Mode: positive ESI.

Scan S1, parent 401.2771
+++ (> 33 %): 72.0811 [C4H10N+] 86.0965 [C5H12N+] 185.1649 [C10H21N2O+]. ++ (8–33 %): 70.0654 [C4H8N+] 157.1337 [C8H17N2O+] 185.1286 [C9H17N2O2+] 189.1234 [C8H17N2O3+] 213.1598 [C11H21N2O2+] 217.1548 [C10H21N2O3+]. + (≤ 8 %): 84.0810 [C5H10N+] 87.0997 116.0706 143.1180 [C7H15N2O+] 171.1130 [C8H15N2O2+] 177.0544 [C10H9O3+] 186.1683 199.1803 [C11H23N2O+] 214.1632.
Likely formula C19H36N4O5 ([M+H]+, ion C19H37N4O5+). Likely class: Polypeptides. Estimated probability 0.97. Retention 2.2 min.

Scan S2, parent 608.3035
+++ (> 33 %): 86.0965 [C5H12N+] 120.0807 [C8H10N+] 234.1239 [C12H16N3O2+] 262.1184 [C13H16N3O3+] 375.2027. ++ (8–33 %): 70.0654 [C4H8N+] 130.0651 [C9H8N+] 157.1337 [C8H17N2O+] 175.0866 [C10H11N2O+] 185.1283 [C9H17N2O2+] 217.0977 [C12H13N2O2+] 235.1267 316.1652 [C17H22N3O3+] 376.2059 446.2401. + (≤ 8 %): 245.0926 [C13H13N2O3+] 347.1933 [C14H27N4O6+] 357.1927.
Likely formula C27H41N7O9 ([M+H]+, ion C27H42N7O9+). Likely class: Polypeptides. Estimated probability 0.97. Retention 2.2 min.

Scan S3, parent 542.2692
+++ (> 33 %): 86.0965 [C5H12N+] 265.1545 [C14H21N2O3+] 295.1646 [C15H23N2O4+]. ++ (8–33 %): 70.0655 [C4H8N+] 72.0811 [C4H10N+] 110.0713 [C5H8N3+] 120.0808 [C8H10N+] 166.0861 [C9H12NO2+] 187.1442 [C9H19N2O2+] 200.0913 [C9H14NO4+] 221.1288 [C12H17N2O2+] 251.1387 [C13H19N2O3+] 279.1337 [C14H19N2O4+] 279.1700 [C15H23N2O3+] 293.1493 [C15H21N2O4+] 313.1750 [C15H25N2O5+] 323.1602 [C16H23N2O5+] 458.2287 [C24H32N3O6+].
Likely formula C25H39N3O10 ([M+H]+, ion C25H40N3O10+). Likely class: Carboxylic acids and derivatives. Estimated probability 0.94. Retention 2.2 min.
Ranked candidates for C25H39N3O10 [M+H]+: CC(C)CC(NC(=O)C(NCC(=O)C(O)C(O)C(O)CO)C(C)O)C(=O)NC(Cc1ccccc1)C(=O)O (in silico): 0.16; CCC(C)C(NC(=O)C(NCC(=O)C(O)C(O)C(O)CO)C(C)O)C(=O)NC(Cc1ccccc1)C(=O)O (in silico): 0.03; not listed: 0.81

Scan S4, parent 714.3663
+++ (> 33 %): 70.0655 [C4H8N+] 183.1494 [C10H19N2O+] 211.1443 [C11H19N2O2+] 340.1872 457.2656. ++ (8–33 %): 72.0811 [C4H10N+] 84.0446 [C4H6NO+] 86.0966 [C5H12N+] 102.0552 [C4H8NO2+] 129.0660 [C5H9N2O2+] 147.0763 [C5H11N2O3+] 183.1141 229.1187 240.0980 243.1335 [C11H19N2O4+] 258.1085 337.1511 458.2688.
Likely formula C31H51N7O12 ([M+H]+, ion C31H52N7O12+). Likely class: Carboxylic acids and derivatives. Estimated probability 0.98. Retention 2.3 min.

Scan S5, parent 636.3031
+++ (> 33 %): 70.0655 [C4H8N+] 72.0811 [C4H10N+] 86.0966 [C5H12N+] 110.0714 [C5H8N3+] 120.0809 [C8H10N+] 229.0937 [C8H13N4O4+] 376.1622. ++ (8–33 %): 84.0447 [C4H6NO+] 87.0555 [C3H7N2O+] 116.0707 [C5H10NO2+] 136.0758 [C8H10NO+] 151.0390 [C8H7O3+] 157.1342 [C8H17N2O+] 177.0552 [C10H9O3+] 184.0713 [C7H10N3O3+] 201.1239 [C9H17N2O3+] 212.0674 233.1648 [C14H21N2O+].
Likely formula C28H41N7O10 ([M+H]+, ion C28H42N7O10+). Estimated probability 0.96. Retention 2.3 min.

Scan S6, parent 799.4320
+++ (> 33 %): 70.0655 [C4H8N+] 84.0446 [C4H6NO+] 101.0711 [C4H9N2O+]. ++ (8–33 %): 86.0966 [C5H12N+] 157.0974 [C7H13N2O2+] 185.0922 [C8H13N2O3+] 197.1285 [C10H17N2O2+] 226.1188 [C10H16N3O3+] 313.1504. + (≤ 8 %): 115.0868 [C5H11N2O+] 129.0658 [C5H9N2O2+] 214.1550 [C10H20N3O2+] 225.1241 [C11H17N2O3+] 242.1503 [C11H20N3O3+] 294.1447 295.1399 398.2415 426.2355.
Likely formula C34H58N10O12 ([M+H]+, ion C34H59N10O12+). Estimated probability 0.92. Retention 2.3 min.

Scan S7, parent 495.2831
+++ (> 33 %): 86.0966 [C5H12N+] 173.1287 [C8H17N2O2+] 181.0497 [C9H9O4+]. ++ (8–33 %): 201.1235 [C9H17N2O3+] 295.1650 [C15H23N2O4+]. + (≤ 8 %): 70.0656 [C4H8N+] 72.0812 [C4H10N+] 84.0810 87.0999 105.0336 [C7H5O+] 110.0713 [C5H8N3+] 120.0809 [C8H10N+] 136.0759 174.1323 182.0533 182.0807 [C9H12NO3+] 223.1554 314.2073 [C15H28N3O4+].
Likely formula C24H38N4O7 ([M+H]+, ion C24H39N4O7+). Likely class: Polypeptides. Estimated probability 0.96. Retention 2.3 min.
Ranked candidates for C24H38N4O7 [M+H]+: CCC(C)C(NC(=O)C(N)CO)C(=O)NC(C(=O)NC(Cc1ccc(O)cc1)C(=O)O)C(C)CC (in silico): 0.06; CCC(C)C(NC(=O)C(N)CO)C(=O)NC(CC(C)C)C(=O)NC(Cc1ccc(O)cc1)C(=O)O (in silico): 0.04; not listed: 0.90

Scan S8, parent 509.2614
+++ (> 33 %): 74.0604 [C3H8NO+] 120.0809 [C8H10N+] 233.1497 [C10H21N2O4+] 249.1234 [C13H17N2O3+]. ++ (8–33 %): 70.0655 [C4H8N+] 86.0966 [C5H12N+] 102.0550 [C4H8NO2+] 132.1020 [C6H14NO2+] 186.0914 [C12H12NO+] 187.1442 [C9H19N2O2+] 215.1394 [C10H19N2O3+] 277.1180 [C14H17N2O4+] 378.1663 [C18H24N3O6+]. + (≤ 8 %): 72.0811 [C4H10N+] 84.0446 [C4H6NO+] 121.0842 250.1266 326.1715 [C15H24N3O5+].
Likely formula C24H36N4O8 ([M+H]+, ion C24H37N4O8+). Estimated probability 0.95. Retention 2.3 min.

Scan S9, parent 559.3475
+++ (> 33 %): 86.0966 [C5H12N+] 242.1500 [C11H20N3O3+]. ++ (8–33 %): 70.0655 [C4H8N+] 72.0811 [C4H10N+] 201.1234 [C9H17N2O3+]. + (≤ 8 %): 74.0603 [C3H8NO+] 87.0999 129.0659 136.0760 [C8H10NO+] 151.0391 173.1286 [C8H17N2O2+] 181.0497 [C9H9O4+] 185.1652 [C10H21N2O+] 197.1286 [C10H17N2O2+] 219.1344 243.1539 313.2233 [C15H29N4O3+] 341.2191.
Likely formula C25H46N6O8 ([M+H]+, ion C25H47N6O8+). Likely class: Carboxylic acids and derivatives. Estimated probability 0.97. Retention 2.4 min.

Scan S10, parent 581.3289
+++ (> 33 %): 70.0655 [C4H8N+] 86.0966 [C5H12N+] 181.0495 482.2589 581.3271 [C25H46N6NaO8+ (precursor)]. ++ (8–33 %): 72.0811 [C4H10N+] 74.0603 [C3H8NO+] 84.0444 [C4H6NO+] 84.0810 [C5H10N+] 110.0714 [C5H8N3+] 116.0705 [C5H10NO2+] 120.0810 [C8H10N+] 136.0757 [C8H10NO+] 159.0911 [C10H11N2+] 185.1291 187.1439 [C9H19N2O2+] 335.2052 381.2116.
Likely formula C25H46N6O8 ([M+Na]+, ion C25H46N6NaO8+). Likely class: Carboxylic acids and derivatives. This ion alone may not settle the call. Estimated probability 0.91. Retention 2.4 min.

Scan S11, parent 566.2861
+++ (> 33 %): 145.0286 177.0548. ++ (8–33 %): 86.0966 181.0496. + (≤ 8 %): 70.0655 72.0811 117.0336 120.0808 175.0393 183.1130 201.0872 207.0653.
Unassigned. Retention 2.4 min.

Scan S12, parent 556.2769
+++ (> 33 %): 86.0966 [C5H12N+] 136.0758 [C8H10NO+] 249.1599 [C14H21N2O2+]. ++ (8–33 %): 70.0655 [C4H8N+] 87.0554 [C3H7N2O+] 118.0863 [C5H12NO2+] 120.0808 [C8H10N+] 166.0864 [C9H12NO2+] 175.0868 [C10H11N2O+] 200.0706 [C12H10NO2+] 221.0923 [C11H13N2O3+] 246.0760 263.1025 [C13H15N2O4+] 277.1543 [C15H21N2O3+] 278.1136 [C13H16N3O4+] 280.1291 [C13H18N3O4+]. + (≤ 8 %): 137.0794 177.0546 [C10H9O3+].
Likely formula C28H37N5O7 ([M+H]+, ion C28H38N5O7+). Likely class: Polypeptides. Estimated probability 0.98. Retention 2.5 min.
Ranked candidates for C28H37N5O7 [M+H]+: CCC(C)C(N)C(=O)NC(Cc1ccc(O)cc1)C(=O)NC(CC(N)=O)C(=O)NC(Cc1ccccc1)C(=O)O (in silico): 0.12; not listed: 0.88

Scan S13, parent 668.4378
+++ (> 33 %): 86.0966 [C5H12N+] 213.1599 [C11H21N2O2+] 244.1292. ++ (8–33 %): 70.0655 [C4H8N+] 72.0811 [C4H10N+] 120.0807 [C8H10N+] 136.0758 [C8H10NO+] 147.0765 [C5H11N2O3+] 185.1650 [C10H21N2O+] 245.1324 326.2436 [C17H32N3O3+]. + (≤ 8 %): 84.0446 [C4H6NO+] 84.0810 [C5H10N+] 130.0497 [C5H8NO3+] 214.1644 227.1030 343.1963 425.3119.
Likely formula C32H57N7O8 ([M+H]+, ion C32H58N7O8+). Estimated probability 0.93. Retention 2.5 min.

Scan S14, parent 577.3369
+++ (> 33 %): 70.0654 [C4H8N+] 72.0811 [C4H10N+] 86.0966 [C5H12N+] 101.0710 [C4H9N2O+] 313.1863 [C14H25N4O4+]. ++ (8–33 %): 84.0445 [C4H6NO+] 120.0808 [C8H10N+] 136.0758 [C8H10NO+] 157.1336 [C8H17N2O+] 166.0864 [C9H12NO2+] 169.1339 [C9H17N2O+] 183.1129 [C9H15N2O2+] 185.1286 [C9H17N2O2+] 185.1649 [C10H21N2O+] 197.1287 [C10H17N2O2+] 200.1026 [C8H14N3O3+] 200.1391 [C9H18N3O2+] 233.1287 [C13H17N2O2+].
Likely formula C28H44N6O7 ([M+H]+, ion C28H45N6O7+). Likely class: Carboxylic acids and derivatives. Estimated probability 0.97. Retention 2.5 min.
Ranked candidates for C28H44N6O7 [M+H]+: CCC(C)C(N)C(=O)NC(C)C(=O)NC(CCC(N)=O)C(=O)NC(C(=O)NC(Cc1ccccc1)C(=O)O)C(C)C (in silico): 0.20; not listed: 0.80

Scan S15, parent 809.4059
+++ (> 33 %): 86.0966 [C5H12N+] 200.1394 [C9H18N3O2+] 228.1344 [C10H18N3O3+]. ++ (8–33 %): 155.1179 [C8H15N2O+] 182.0813 [C9H12NO3+] 183.1128 [C9H15N2O2+] 215.1391 [C10H19N2O3+] 243.1339 269.1129 314.1706 341.2187. + (≤ 8 %): 70.0654 [C4H8N+] 87.0555 [C3H7N2O+] 120.0808 [C8H10N+] 136.0756 [C8H10NO+] 141.1022 [C7H13N2O+] 201.1425 470.2630.
Likely formula C36H56N8O13 ([M+H]+, ion C36H57N8O13+). Likely class: Carboxylic acids and derivatives. Estimated probability 0.92. Retention 2.5 min.

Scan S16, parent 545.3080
+++ (> 33 %): 72.0811 [C4H10N+] 86.0965 [C5H12N+] 127.0866 [C6H11N2O+] 286.1545 [C16H20N3O2+]. ++ (8–33 %): 70.0655 [C4H8N+] 84.0446 [C4H6NO+] 102.0551 [C4H8NO2+] 110.0714 [C5H8N3+] 120.0809 [C8H10N+] 130.0651 [C9H8N+] 132.0809 [C9H10N+] 157.1336 [C8H17N2O+] 159.0917 [C10H11N2+] 185.1286 [C9H17N2O2+] 187.0867 [C11H11N2O+] 258.1599 [C15H20N3O+] 287.1579 399.2401 [C22H31N4O3+].
Likely formula C27H40N6O6 ([M+H]+, ion C27H41N6O6+). Likely class: Polypeptides. Estimated probability 0.99. Retention 2.6 min.

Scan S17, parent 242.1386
+++ (> 33 %): 139.1118 [C9H15O+] 167.1068 [C10H15O2+]. ++ (8–33 %): 69.0338 [C4H5O+] 83.0493 [C5H7O+] 140.1151 168.1102. + (≤ 8 %): 112.0758 133.1013 140.0706 [C7H10NO2+] 158.0809 161.0962 168.0656 [C8H10NO3+].
Ion formula C12H20NO4+; adduct and structure open. Likely class: Carboxylic acids and derivatives. Estimated probability 1.00. Retention 2.6 min.

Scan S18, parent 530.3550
+++ (> 33 %): 86.0965 [C5H12N+] 187.1441 [C9H19N2O2+] 199.1804 [C11H23N2O+] 215.1392 [C10H19N2O3+]. ++ (8–33 %): 227.1755 [C12H23N2O2+] 304.1859 [C13H26N3O5+] 310.2117 [C16H28N3O3+] 328.2227 [C16H30N3O4+]. + (≤ 8 %): 74.0603 [C3H8NO+] 87.0997 101.0709 [C4H9N2O+] 188.1478 197.1283 [C10H17N2O2+] 200.1838 203.1391 [C9H19N2O3+] 216.1427 395.3019 423.2963 [C22H39N4O4+].
Likely formula C25H47N5O7 ([M+H]+, ion C25H48N5O7+). Likely class: Carboxylic acids and derivatives. Estimated probability 0.96. Retention 2.6 min.

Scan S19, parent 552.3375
+++ (> 33 %): 70.0654 [C4H8N+] 86.0965 [C5H12N+] 552.3370 [C25H47N5NaO7+ (precursor)]. ++ (8–33 %): 72.0811 [C4H10N+] 84.0809 [C5H10N+] 129.1022 [C6H13N2O+] 142.0477 [C4H9NNaO3+] 324.1886 368.2156 435.2942 481.2992. + (≤ 8 %): 84.0445 [C4H6NO+] 120.0809 [C8H10N+] 183.1490 [C10H19N2O+] 350.2059 369.2198 437.2747 482.3016.
Likely formula C25H47N5O7 ([M+Na]+, ion C25H47N5NaO7+). Likely class: Carboxylic acids and derivatives. This ion alone may not settle the call. Estimated probability 0.92. Retention 2.6 min.

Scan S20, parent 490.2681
+++ (> 33 %): 70.0655 [C4H8N+] 86.0966 [C5H12N+] 120.0808 [C8H10N+]. ++ (8–33 %): 84.0809 [C5H10N+] 146.1177 [C7H16NO2+] 184.1081 [C8H14N3O2+] 195.0762 [C9H11N2O3+] 212.1033 [C9H14N3O3+] 217.1338 [C13H17N2O+] 227.1183 [C14H15N2O+] 245.1284 [C14H17N2O2+] 254.1284 [C15H16N3O+] 255.1117 279.1696 [C15H23N2O3+] 300.1339 [C16H18N3O3+] 341.1612 [C18H21N4O3+] 342.1439 [C18H20N3O4+] 359.1719 [C18H23N4O4+].
Likely formula C24H35N5O6 ([M+H]+, ion C24H36N5O6+). Estimated probability 0.98. Retention 2.6 min.
Ranked candidates for C24H35N5O6 [M+H]+: CC(C)CC(NC(=O)C(Cc1ccccc1)NC(=O)C1CCCN1C(=O)C(N)CC(N)=O)C(=O)O (in silico): 0.08; CCC(C)C(NC(=O)C(Cc1ccccc1)NC(=O)C1CCCN1C(=O)C(N)CC(N)=O)C(=O)O (in silico): 0.06; not listed: 0.86

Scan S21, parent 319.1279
+++ (> 33 %): 241.0971 [C14H13N2O2+] 256.0963 [C15H14NO3+] 283.1074 [C16H15N2O3+]. ++ (8–33 %): 72.0811 [C4H10N+] 86.0965 [C5H12N+] 89.1075 [C4H13N2+] 226.0739 [C13H10N2O2+•] 229.0972 [C13H13N2O2+] 242.1007 255.1130 [C15H15N2O2+] 257.1007 284.1142 [C16H16N2O3+•] 301.1184 [C16H17N2O4+] 302.0973. + (≤ 8 %): 70.0654 [C4H8N+] 84.0811 [C5H10N+] 164.0706 [C9H10NO2+] 240.0890.
Likely formula C16H18N2O5 ([M+H]+, ion C16H19N2O5+). Estimated probability 0.95. Retention 2.6 min.
Ranked candidates for C16H18N2O5 [M+H]+: C=CC1=C(C)C(=O)NC1(O)C=C1NC(=O)C(CCC(=O)O)=C1C: 0.19; C=CC1=C(C)C(=O)NC1=CC1(O)NC(=O)C(CCC(=O)O)=C1C: 0.08; C=CC1=C(C)C(O)(C=C2NC(=O)C(CCC(=O)O)=C2C)NC1=O: 0.06; not listed: 0.67

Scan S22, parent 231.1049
+++ (> 33 %): 167.1067 [C10H15O2+]. ++ (8–33 %): 57.0704 [C4H9+] 81.0337 [C5H5O+] 85.0649 [C5H9O+] 133.0681 [C6H13OS+] 168.1100 231.1049 [C11H19O3S+ (precursor)]. + (≤ 8 %): 111.0440 125.0597 [C7H9O2+] 185.0994 [C10H17OS+] 213.0945.
Tentative composition C11H19O3S+. Estimated probability 0.83. Retention 2.6 min.

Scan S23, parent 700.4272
+++ (> 33 %): 70.0655 [C4H8N+] 72.0811 [C4H10N+] 86.0965 [C5H12N+] 169.1337 [C9H17N2O+] 197.1284 [C10H17N2O2+] 429.2707. ++ (8–33 %): 120.0807 [C8H10N+] 157.0974 [C7H13N2O2+] 157.1339 [C8H17N2O+] 185.0923 [C8H13N2O3+] 185.1282 [C9H17N2O2+] 201.1232 [C9H17N2O3+] 233.1486 266.1503 [C13H20N3O3+] 280.1660 [C14H22N3O3+] 284.1591 298.1754 [C14H24N3O4+] 341.1804.
Likely formula C32H57N7O10 ([M+H]+, ion C32H58N7O10+). Estimated probability 0.98. Retention 2.7 min.

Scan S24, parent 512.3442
+++ (> 33 %): 70.0655 [C4H8N+] 86.0965 [C5H12N+] 215.1392 [C10H19N2O3+]. ++ (8–33 %): 185.1285 [C9H17N2O2+] 216.1426. + (≤ 8 %): 72.0811 84.0808 87.0998 110.0712 120.0808 [C8H10N+] 136.0758 157.1336 [C8H17N2O+] 169.1331 181.0493 328.2233.
Likely formula C25H45N5O6 ([M+H]+, ion C25H46N5O6+). Likely class: Polypeptides. Estimated probability 0.98. Retention 2.8 min.

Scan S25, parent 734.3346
+++ (> 33 %): 70.0655 [C4H8N+] 120.0808 [C8H10N+] 217.1336 [C13H17N2O+]. ++ (8–33 %): 86.0965 [C5H12N+] 121.0840 245.0755 245.1283 [C14H17N2O2+] 246.1460 359.1716 360.1537 490.2658. + (≤ 8 %): 84.0445 [C4H6NO+] 217.0815 [C8H13N2O5+] 218.1369 229.1181 [C10H17N2O4+] 267.1489 [C17H19N2O+] 268.1517 491.2690.
Likely formula C33H47N7O12 ([M+H]+, ion C33H48N7O12+). Likely class: Polypeptides. Estimated probability 0.97. Retention 2.8 min.

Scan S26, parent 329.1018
+++ (> 33 %): 201.0544 [C12H9O3+] 223.0754 [C15H11O2+] 233.0598 [C16H9O2+] 251.0700 [C16H11O3+] 265.0853 [C17H13O3+] 279.0642 [C17H11O4+] 283.0959 [C17H15O4+] 293.0803 [C18H13O4+] 311.0905 [C18H15O5+]. ++ (8–33 %): 86.0965 123.0441 [C7H7O2+] 205.0649 [C15H9O+] 237.0908 [C16H13O2+] 250.0624 [C16H10O3+•] 252.0742 278.0569 [C17H10O4+•] 294.0837 312.0940.
Formula only (level 4): C18H16O6, [M+H]+. Retention 2.8 min.

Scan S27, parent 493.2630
+++ (> 33 %): 493.2631 [C22H38N4NaO7+ (precursor)]. ++ (8–33 %): 86.0965 [C5H12N+] 237.1208 283.1259 350.2052 [C16H29N3NaO4+] 396.2106. + (≤ 8 %): 70.0655 [C4H8N+] 72.0811 [C4H10N+] 120.0808 [C8H10N+] 138.0527 [C5H9NNaO2+] 170.0424 [C5H9NNaO4+] 209.1326 [C16H17+] 264.1314 [C11H19N3NaO3+] 265.1150 351.2051 378.2000 397.2139 475.2523 [C22H36N4NaO6+].
Likely formula C22H38N4O7 ([M+Na]+, ion C22H38N4NaO7+). Estimated probability 0.98. Retention 2.8 min.

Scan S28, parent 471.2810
+++ (> 33 %): 86.0965 [C5H12N+]. ++ (8–33 %): 225.1235 [C11H17N2O3+] 243.1338 [C11H19N2O4+]. + (≤ 8 %): 69.0702 70.0654 87.0998 116.0706 [C5H10NO2+] 226.1269 229.1545 328.2229 356.2181.
Likely formula C22H38N4O7 ([M+H]+, ion C22H39N4O7+). Estimated probability 0.98. Retention 2.9 min.

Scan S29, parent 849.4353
+++ (> 33 %): 70.0655 [C4H8N+] 86.0965 [C5H12N+] 120.0807 [C8H10N+] 141.1023 [C7H13N2O+] 169.0973 [C8H13N2O2+] 173.1286 [C8H17N2O2+] 201.1235 [C9H17N2O3+] 316.1494 [C13H22N3O6+] 387.2242. ++ (8–33 %): 72.0811 [C4H10N+] 219.1337 [C9H19N2O4+] 235.1077 [C12H15N2O3+] 282.1810 [C14H24N3O3+] 388.2299. + (≤ 8 %): 115.0867 [C5H11N2O+] 167.0816 [C8H11N2O2+] 185.1287 [C9H17N2O2+] 245.1291 [C14H17N2O2+].
Ion formula C39H61N8O13+; adduct and structure open. Likely class: Polypeptides. Estimated probability 0.95. Retention 2.9 min.

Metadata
Organism or sample type: Mus musculus
Mass spectrometer: Q Exactive
Preparation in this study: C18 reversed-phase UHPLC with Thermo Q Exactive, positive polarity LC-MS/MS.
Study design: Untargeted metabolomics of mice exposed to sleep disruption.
Run details: treatment: sleep disruption (group not specified); method: C18 reversed-phase UHPLC, positive mode, Q Exactive; strain: C57BL/6N
Study: ONR MouseStudy
